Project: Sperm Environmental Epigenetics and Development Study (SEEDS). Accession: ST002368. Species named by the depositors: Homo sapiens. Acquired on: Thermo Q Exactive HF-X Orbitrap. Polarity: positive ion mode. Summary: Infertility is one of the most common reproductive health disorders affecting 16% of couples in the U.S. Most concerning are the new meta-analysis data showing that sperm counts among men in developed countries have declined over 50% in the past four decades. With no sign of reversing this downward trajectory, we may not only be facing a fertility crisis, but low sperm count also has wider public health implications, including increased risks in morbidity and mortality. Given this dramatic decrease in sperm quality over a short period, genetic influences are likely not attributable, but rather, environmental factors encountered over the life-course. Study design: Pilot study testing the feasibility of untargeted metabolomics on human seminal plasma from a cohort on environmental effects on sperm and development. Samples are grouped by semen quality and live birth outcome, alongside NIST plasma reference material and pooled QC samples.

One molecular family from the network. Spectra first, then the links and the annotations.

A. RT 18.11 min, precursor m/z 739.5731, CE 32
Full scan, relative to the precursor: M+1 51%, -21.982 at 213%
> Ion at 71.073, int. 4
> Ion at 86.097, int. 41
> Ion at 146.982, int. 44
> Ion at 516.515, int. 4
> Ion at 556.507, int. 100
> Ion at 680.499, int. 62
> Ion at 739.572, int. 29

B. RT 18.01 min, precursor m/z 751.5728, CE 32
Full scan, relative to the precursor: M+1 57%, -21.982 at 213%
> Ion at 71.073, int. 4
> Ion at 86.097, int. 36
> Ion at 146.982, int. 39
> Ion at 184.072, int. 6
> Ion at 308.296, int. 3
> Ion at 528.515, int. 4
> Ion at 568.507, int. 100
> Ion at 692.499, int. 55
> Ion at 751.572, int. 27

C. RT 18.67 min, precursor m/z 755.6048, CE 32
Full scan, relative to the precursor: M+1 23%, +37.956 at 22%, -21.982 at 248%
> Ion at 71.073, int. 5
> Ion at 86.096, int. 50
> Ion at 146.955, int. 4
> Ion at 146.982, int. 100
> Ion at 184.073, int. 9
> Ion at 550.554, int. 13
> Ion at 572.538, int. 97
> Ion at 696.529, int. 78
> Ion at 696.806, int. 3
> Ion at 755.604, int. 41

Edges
B = A +C (12.000)
C = A +CH4 (16.032)

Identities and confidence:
A: C40H81N2NaO6P+; most likely C40H81N2O6P as [M+Na]+. No structure assigned.
B: C41H81N2NaO6P+; most likely C41H81N2O6P as [M+Na]+. No structure assigned. Likely class: Sphingolipids.
C: C41H85N2NaO6P+; most likely C41H85N2O6P as [M+Na]+. No structure assigned. (p = 0.90)
